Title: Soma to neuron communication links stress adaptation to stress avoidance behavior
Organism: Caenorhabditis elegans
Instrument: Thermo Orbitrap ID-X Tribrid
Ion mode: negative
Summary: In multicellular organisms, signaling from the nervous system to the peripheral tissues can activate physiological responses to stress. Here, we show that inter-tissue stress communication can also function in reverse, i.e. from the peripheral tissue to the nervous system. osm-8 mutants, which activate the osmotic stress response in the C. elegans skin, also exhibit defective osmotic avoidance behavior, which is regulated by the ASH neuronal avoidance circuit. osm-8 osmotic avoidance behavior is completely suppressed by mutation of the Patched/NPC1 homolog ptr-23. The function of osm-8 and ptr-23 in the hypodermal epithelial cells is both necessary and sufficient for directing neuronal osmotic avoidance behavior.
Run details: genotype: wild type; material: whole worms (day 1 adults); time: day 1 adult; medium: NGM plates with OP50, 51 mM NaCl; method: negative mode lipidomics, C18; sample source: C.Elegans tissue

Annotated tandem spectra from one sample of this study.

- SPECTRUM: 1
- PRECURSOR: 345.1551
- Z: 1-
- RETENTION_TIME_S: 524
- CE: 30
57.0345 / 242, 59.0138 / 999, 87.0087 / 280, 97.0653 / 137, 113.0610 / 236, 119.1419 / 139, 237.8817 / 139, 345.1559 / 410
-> The ion is C16H25O8-. Estimated probability 0.97.
Peaks: 57.0345 = C3H5O-; 59.0138 = C2H3O2-; 87.0087 = C3H3O3-; 97.0653 = C6H9O-; 113.0610 = C6H9O2-; 345.1559 = C16H25O8- precursor

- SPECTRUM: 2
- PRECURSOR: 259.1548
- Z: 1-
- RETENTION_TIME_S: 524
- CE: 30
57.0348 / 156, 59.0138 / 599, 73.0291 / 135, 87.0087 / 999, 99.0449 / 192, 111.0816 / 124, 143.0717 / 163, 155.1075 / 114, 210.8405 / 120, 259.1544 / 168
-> The ion is C13H23O5-. Estimated probability 1.00.
Peaks: 57.0348 = C3H5O-; 59.0138 = C2H3O2-; 73.0291 = C3H5O2-; 87.0087 = C3H3O3-; 99.0449 = C5H7O2-; 111.0816 = C7H11O-; 143.0717 = C7H11O3-; 155.1075 = C9H15O2-; 259.1544 = C13H23O5- precursor

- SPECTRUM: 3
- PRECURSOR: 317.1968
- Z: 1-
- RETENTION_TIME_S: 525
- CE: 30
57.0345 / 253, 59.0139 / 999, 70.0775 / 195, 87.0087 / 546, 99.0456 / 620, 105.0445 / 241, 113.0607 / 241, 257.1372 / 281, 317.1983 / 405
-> The ion is C16H29O6-. Estimated probability 0.98.
Peaks: 57.0345 = C3H5O-; 59.0139 = C2H3O2-; 87.0087 = C3H3O3-; 99.0456 = C5H7O2-; 113.0607 = C6H9O2-; 317.1983 = C16H29O6- precursor

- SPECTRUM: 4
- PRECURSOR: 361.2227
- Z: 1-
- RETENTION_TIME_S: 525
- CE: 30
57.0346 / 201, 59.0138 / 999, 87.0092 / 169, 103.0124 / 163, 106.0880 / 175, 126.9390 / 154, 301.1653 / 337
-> The ion is C18H33O7-. Estimated probability 0.99.
Peaks: 57.0346 = C3H5O-; 59.0138 = C2H3O2-; 87.0092 = C3H3O3-; 301.1653 = C15H25O6-

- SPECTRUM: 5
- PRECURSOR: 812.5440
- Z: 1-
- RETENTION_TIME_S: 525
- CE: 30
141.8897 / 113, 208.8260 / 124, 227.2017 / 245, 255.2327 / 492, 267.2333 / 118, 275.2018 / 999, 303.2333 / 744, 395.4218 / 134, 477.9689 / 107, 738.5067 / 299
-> PC 34:4, C42H76NO8P, [M+CH3COO]-; phosphatidylcholine by its class-specific fragments.
Peaks: 227.2017 = C14H27O2-; 255.2327 = C16H31O2-; 267.2333 = C17H31O2-; 275.2018 = C18H27O2-; 303.2333 = C20H31O2-; 738.5067 = C41H73NO8P-

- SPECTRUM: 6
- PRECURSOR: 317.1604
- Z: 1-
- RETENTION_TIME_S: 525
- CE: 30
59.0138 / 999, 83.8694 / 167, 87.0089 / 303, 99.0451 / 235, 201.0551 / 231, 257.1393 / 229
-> Tentative composition C15H25O7-. Estimated probability 0.69.
Peaks: 59.0138 = C2H3O2-; 87.0089 = C3H3O3-; 99.0451 = C5H7O2-; 201.0551 = C12H9O3-; 257.1393 = C13H21O5-

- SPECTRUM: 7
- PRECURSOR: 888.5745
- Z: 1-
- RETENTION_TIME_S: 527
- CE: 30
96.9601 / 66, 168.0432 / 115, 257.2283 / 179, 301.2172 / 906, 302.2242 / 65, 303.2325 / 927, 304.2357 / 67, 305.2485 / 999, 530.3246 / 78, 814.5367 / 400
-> [M+CH3COO]- of PC 40:8, C48H80NO8P (rule-based lipid annotation).
Peaks: 168.0432 = C4H11NO4P-; 257.2283 = C19H29-; 301.2172 = C20H29O2-; 303.2325 = C20H31O2-; 305.2485 = C20H33O2-; 530.3246 = C27H49NO7P-; 814.5367 = C47H77NO8P-

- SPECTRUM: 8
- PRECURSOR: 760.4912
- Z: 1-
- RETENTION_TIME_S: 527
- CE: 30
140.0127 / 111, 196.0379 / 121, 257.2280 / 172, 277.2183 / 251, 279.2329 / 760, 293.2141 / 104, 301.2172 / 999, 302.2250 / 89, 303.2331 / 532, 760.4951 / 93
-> [M-H]- of PE 18:2_20:5, C43H72NO8P (rule-based lipid annotation).
Peaks: 140.0127 = C2H7NO4P-; 196.0379 = C5H11NO5P-; 257.2280 = C19H29-; 279.2329 = C18H31O2-; 293.2141 = C21H27N-•; 301.2172 = C20H29O2-; 303.2331 = C20H31O2-; 760.4951 = C43H71NO8P- precursor

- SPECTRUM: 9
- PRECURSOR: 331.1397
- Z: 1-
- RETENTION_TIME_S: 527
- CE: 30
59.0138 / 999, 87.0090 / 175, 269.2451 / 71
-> The ion is C15H23O8-. Estimated probability 0.97.
Peaks: 59.0138 = C2H3O2-; 87.0090 = C3H3O3-

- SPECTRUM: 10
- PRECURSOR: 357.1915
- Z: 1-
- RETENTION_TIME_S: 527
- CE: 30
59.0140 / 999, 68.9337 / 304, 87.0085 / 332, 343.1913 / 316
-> The ion is C18H29O7-. Estimated probability 0.94.
Peaks: 59.0140 = C2H3O2-; 87.0085 = C3H3O3-

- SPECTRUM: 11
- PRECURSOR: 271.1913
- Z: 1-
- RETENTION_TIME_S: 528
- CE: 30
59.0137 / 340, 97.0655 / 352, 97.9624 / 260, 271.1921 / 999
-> The ion is C15H27O4-. Estimated probability 0.94.
Peaks: 59.0137 = C2H3O2-; 97.0655 = C6H9O-; 271.1921 = C15H27O4- precursor

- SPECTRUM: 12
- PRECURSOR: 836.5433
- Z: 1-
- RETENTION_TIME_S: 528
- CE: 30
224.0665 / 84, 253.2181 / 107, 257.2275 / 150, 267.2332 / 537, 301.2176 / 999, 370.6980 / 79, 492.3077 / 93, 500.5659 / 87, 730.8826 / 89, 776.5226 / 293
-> Level 3: PC 17:1_20:5 | C45H78NO8P | [M+HCOO]-. Double-bond positions are not determined.
Peaks: 253.2181 = C16H29O2-; 257.2275 = C19H29-; 267.2332 = C17H31O2-; 301.2176 = C20H29O2-; 776.5226 = C44H75NO8P-

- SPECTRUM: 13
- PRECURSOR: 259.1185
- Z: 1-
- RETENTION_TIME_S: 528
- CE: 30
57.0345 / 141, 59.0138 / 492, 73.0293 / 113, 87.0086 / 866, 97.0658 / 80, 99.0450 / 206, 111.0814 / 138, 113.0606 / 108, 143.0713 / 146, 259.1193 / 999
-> The ion is C12H19O6-. Estimated probability 1.00.
Peaks: 57.0345 = C3H5O-; 59.0138 = C2H3O2-; 73.0293 = C3H5O2-; 87.0086 = C3H3O3-; 97.0658 = C6H9O-; 99.0450 = C5H7O2-; 111.0814 = C7H11O-; 113.0606 = C6H9O2-; 143.0713 = C7H11O3-; 259.1193 = C12H19O6- precursor

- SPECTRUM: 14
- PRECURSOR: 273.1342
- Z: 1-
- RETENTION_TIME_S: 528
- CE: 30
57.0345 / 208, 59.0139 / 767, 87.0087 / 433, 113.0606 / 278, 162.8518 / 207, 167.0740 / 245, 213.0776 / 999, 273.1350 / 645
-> The ion is C13H21O6-. Estimated probability 1.00.
Peaks: 57.0345 = C3H5O-; 59.0139 = C2H3O2-; 87.0087 = C3H3O3-; 113.0606 = C6H9O2-; 213.0776 = C10H13O5-; 273.1350 = C13H21O6- precursor

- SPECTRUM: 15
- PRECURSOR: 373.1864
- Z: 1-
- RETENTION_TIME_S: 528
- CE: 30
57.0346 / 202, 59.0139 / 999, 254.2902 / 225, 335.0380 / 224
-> The ion is C18H29O8-. Estimated probability 0.91.
Peaks: 57.0346 = C3H5O-; 59.0139 = C2H3O2-

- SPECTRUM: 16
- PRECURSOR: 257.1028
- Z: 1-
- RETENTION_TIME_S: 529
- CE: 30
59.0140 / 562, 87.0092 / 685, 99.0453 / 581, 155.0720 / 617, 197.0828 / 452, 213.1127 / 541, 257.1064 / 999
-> The ion is C12H17O6-. Estimated probability 0.98.
Peaks: 59.0140 = C2H3O2-; 87.0092 = C3H3O3-; 99.0453 = C5H7O2-; 155.0720 = C8H11O3-; 197.0828 = C10H13O4-; 213.1127 = C11H17O4-

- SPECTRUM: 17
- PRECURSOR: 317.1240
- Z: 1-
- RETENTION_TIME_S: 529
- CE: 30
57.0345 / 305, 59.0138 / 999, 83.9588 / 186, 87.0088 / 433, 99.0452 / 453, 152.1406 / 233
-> The ion is C14H21O8-. Estimated probability 0.95.
Peaks: 57.0345 = C3H5O-; 59.0138 = C2H3O2-; 87.0088 = C3H3O3-; 99.0452 = C5H7O2-

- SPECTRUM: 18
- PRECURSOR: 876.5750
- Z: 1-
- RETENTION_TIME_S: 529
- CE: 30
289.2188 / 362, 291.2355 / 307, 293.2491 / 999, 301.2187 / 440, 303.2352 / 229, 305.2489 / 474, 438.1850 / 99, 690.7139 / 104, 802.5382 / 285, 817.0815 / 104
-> phosphatidylcholine; PC 39:7; C47H80NO8P; [M+CH3COO]-. Sum composition; the individual chains are not resolved.
Peaks: 293.2491 = C19H33O2-; 305.2489 = C20H33O2-; 802.5382 = C46H77NO8P-

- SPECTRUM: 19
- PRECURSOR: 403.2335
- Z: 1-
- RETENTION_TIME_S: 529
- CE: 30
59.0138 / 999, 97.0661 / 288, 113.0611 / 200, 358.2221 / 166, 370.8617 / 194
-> The ion is C20H35O8-. Estimated probability 0.92.
Peaks: 59.0138 = C2H3O2-; 97.0661 = C6H9O-; 113.0611 = C6H9O2-

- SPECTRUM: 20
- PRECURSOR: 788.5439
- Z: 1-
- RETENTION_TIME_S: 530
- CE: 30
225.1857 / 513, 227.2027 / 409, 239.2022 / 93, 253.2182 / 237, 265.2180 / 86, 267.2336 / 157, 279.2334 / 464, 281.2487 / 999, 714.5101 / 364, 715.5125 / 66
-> Lipid: PC 32:2 (C40H76NO8P, [M+CH3COO]-).
Peaks: 225.1857 = C14H25O2-; 239.2022 = C15H27O2-; 253.2182 = C16H29O2-; 265.2180 = C17H29O2-; 267.2336 = C17H31O2-; 279.2334 = C18H31O2-; 281.2487 = C18H33O2-

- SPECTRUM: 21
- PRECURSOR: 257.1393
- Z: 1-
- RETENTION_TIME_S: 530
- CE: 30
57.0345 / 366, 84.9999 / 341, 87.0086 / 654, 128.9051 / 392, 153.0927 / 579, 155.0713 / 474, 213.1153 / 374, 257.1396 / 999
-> The ion is C13H21O5-. Estimated probability 0.97.
Peaks: 57.0345 = C3H5O-; 87.0086 = C3H3O3-; 153.0927 = C9H13O2-; 155.0713 = C8H11O3-; 257.1396 = C13H21O5- precursor

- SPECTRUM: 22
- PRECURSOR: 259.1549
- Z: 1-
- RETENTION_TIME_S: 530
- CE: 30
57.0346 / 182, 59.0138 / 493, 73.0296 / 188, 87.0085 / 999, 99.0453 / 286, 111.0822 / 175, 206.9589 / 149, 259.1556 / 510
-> The ion is C13H23O5-. Estimated probability 1.00.
Peaks: 57.0346 = C3H5O-; 59.0138 = C2H3O2-; 73.0296 = C3H5O2-; 87.0085 = C3H3O3-; 99.0453 = C5H7O2-; 111.0822 = C7H11O-; 259.1556 = C13H23O5- precursor

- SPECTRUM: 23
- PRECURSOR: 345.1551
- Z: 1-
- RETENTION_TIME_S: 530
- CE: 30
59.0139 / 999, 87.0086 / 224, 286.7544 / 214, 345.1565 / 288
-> The ion is C16H25O8-. Estimated probability 0.96.
Peaks: 59.0139 = C2H3O2-; 87.0086 = C3H3O3-; 345.1565 = C16H25O8- precursor

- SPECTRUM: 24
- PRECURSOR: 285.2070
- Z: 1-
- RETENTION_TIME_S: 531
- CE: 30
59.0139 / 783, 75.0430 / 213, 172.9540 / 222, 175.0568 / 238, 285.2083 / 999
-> The ion is C16H29O4-. Estimated probability 0.91.
Peaks: 59.0139 = C2H3O2-; 285.2083 = C16H29O4- precursor

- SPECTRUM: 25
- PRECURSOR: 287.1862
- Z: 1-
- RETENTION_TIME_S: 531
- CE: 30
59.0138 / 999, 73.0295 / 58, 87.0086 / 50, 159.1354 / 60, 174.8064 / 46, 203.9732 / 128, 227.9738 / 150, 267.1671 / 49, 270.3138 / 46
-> The ion is C15H27O5-. Another ion of the same compound would help confirm this. Estimated probability 0.91.
Peaks: 59.0138 = C2H3O2-; 73.0295 = C3H5O2-; 87.0086 = C3H3O3-

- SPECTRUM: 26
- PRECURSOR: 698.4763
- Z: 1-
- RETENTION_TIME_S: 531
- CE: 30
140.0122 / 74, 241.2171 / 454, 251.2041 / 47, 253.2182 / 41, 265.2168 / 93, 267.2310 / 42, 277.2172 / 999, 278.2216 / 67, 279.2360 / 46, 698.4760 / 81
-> Head-group and chain ions give phosphatidylethanolamine: PE 15:0_18:3, C38H70NO8P, [M-H]-. Double-bond positions are not determined.
Peaks: 140.0122 = C2H7NO4P-; 241.2171 = C15H29O2-; 265.2168 = C17H29O2-; 277.2172 = C18H29O2-; 698.4760 = C38H69NO8P- precursor

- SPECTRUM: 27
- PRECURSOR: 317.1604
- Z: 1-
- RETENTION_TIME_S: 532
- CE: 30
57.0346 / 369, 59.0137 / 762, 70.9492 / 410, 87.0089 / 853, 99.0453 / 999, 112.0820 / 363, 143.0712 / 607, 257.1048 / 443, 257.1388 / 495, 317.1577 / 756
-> No confident match or formula.

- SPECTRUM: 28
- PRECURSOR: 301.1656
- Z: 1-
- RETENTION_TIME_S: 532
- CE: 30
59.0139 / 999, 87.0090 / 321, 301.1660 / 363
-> The ion is C15H25O6-. Estimated probability 1.00.
Peaks: 59.0139 = C2H3O2-; 87.0090 = C3H3O3-; 301.1660 = C15H25O6- precursor

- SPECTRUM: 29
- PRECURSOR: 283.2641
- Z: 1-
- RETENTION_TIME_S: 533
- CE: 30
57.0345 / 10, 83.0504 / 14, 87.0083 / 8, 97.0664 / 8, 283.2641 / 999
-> The ion is C18H35O2-. Possibly formed in the source. Estimated probability 0.98.
Peaks: 57.0345 = C3H5O-; 83.0504 = C5H7O-; 97.0664 = C6H9O-; 283.2641 = C18H35O2- precursor

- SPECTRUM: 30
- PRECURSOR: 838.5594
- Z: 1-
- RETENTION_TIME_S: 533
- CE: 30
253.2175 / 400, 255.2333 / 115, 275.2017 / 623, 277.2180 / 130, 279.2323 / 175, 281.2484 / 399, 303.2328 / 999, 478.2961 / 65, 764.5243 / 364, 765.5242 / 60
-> Fragments are those of a phosphatidylcholine. Mass fits PC 36:5, C44H78NO8P, as [M+CH3COO]-.
Peaks: 253.2175 = C16H29O2-; 255.2333 = C16H31O2-; 275.2017 = C18H27O2-; 277.2180 = C18H29O2-; 279.2323 = C18H31O2-; 281.2484 = C18H33O2-; 303.2328 = C20H31O2-; 764.5243 = C43H75NO8P-

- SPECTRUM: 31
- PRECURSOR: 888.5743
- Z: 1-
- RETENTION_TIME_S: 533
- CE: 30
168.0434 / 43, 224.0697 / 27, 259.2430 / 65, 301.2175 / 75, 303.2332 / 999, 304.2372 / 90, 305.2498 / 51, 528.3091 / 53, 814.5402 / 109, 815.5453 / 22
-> Head-group and chain ions give phosphatidylcholine: PC 20:4_20:4, C48H80NO8P, [M+CH3COO]-.
Peaks: 168.0434 = C4H11NO4P-; 259.2430 = C19H31-; 301.2175 = C20H29O2-; 303.2332 = C20H31O2-; 528.3091 = C27H47NO7P-; 814.5402 = C47H77NO8P-

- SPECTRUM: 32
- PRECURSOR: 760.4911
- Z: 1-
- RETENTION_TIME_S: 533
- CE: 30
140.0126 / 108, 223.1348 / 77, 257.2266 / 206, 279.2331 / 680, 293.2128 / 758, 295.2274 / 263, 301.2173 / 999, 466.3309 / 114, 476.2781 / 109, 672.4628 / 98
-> PE 18:2_20:5, C43H72NO8P, [M-H]-; phosphatidylethanolamine by its class-specific fragments.
Peaks: 140.0126 = C2H7NO4P-; 223.1348 = C13H19O3-; 257.2266 = C19H29-; 279.2331 = C18H31O2-; 293.2128 = C18H29O3-; 295.2274 = C18H31O3-; 301.2173 = C20H29O2-; 466.3309 = C23H49NO6P-; 476.2781 = C23H43NO7P-

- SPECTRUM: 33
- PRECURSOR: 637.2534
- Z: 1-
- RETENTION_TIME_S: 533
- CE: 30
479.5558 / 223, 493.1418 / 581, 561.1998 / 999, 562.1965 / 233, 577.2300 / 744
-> The ion is best explained as C30H34FN8O7-.
Peaks: 561.1998 = C27H26FN8O5-; 562.1965 = C28H27FN6O6-•; 577.2300 = C28H31N7O7-•

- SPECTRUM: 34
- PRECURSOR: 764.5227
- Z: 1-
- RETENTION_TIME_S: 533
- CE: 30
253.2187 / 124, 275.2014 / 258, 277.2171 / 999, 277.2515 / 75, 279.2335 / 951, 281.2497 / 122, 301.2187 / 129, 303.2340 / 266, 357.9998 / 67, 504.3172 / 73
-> Likely formula C43H76NO8P ([M-H]-, ion C43H75NO8P-). Likely class: Glycerophospholipids. Estimated probability 0.98.
Peaks: 275.2014 = C18H27O2-; 277.2171 = C18H29O2-; 279.2335 = C18H31O2-
Structure candidates for C43H76NO8P [M-H]-, most likely first: CCC=CCC=CCC=CCC=CCCCCC(=O)OC(COC(=O)CCCCCCCC=CCCCCCCCC)COP(=O)(O)OCCN(C)C, p=0.30; other, p=0.70

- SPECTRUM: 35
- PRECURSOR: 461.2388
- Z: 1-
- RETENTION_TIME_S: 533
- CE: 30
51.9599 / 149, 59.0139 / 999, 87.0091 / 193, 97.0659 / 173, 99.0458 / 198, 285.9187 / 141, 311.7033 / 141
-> The ion is C22H37O10-. Estimated probability 0.96.
Peaks: 59.0139 = C2H3O2-; 87.0091 = C3H3O3-; 97.0659 = C6H9O-; 99.0458 = C5H7O2-

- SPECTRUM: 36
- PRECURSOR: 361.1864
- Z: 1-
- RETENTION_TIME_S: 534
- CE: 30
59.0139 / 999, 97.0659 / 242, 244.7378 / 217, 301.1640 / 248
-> The ion is C17H29O8-. Estimated probability 0.99.
Peaks: 59.0139 = C2H3O2-; 97.0659 = C6H9O-

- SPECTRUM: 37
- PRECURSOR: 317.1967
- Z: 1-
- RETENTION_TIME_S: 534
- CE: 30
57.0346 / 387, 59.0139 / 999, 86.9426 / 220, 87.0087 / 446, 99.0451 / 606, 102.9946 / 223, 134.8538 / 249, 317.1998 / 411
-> The ion is C16H29O6-. Estimated probability 0.98.
Peaks: 57.0346 = C3H5O-; 59.0139 = C2H3O2-; 87.0087 = C3H3O3-; 99.0451 = C5H7O2-; 317.1998 = C16H29O6- precursor

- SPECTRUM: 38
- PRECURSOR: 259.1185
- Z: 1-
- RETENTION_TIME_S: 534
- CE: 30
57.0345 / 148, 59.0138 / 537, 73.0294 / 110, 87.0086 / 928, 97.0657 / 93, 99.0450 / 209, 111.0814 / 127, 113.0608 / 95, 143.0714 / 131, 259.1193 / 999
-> The ion is C12H19O6-. Estimated probability 1.00.
Peaks: 57.0345 = C3H5O-; 59.0138 = C2H3O2-; 73.0294 = C3H5O2-; 87.0086 = C3H3O3-; 97.0657 = C6H9O-; 99.0450 = C5H7O2-; 111.0814 = C7H11O-; 113.0608 = C6H9O2-; 143.0714 = C7H11O3-; 259.1193 = C12H19O6- precursor
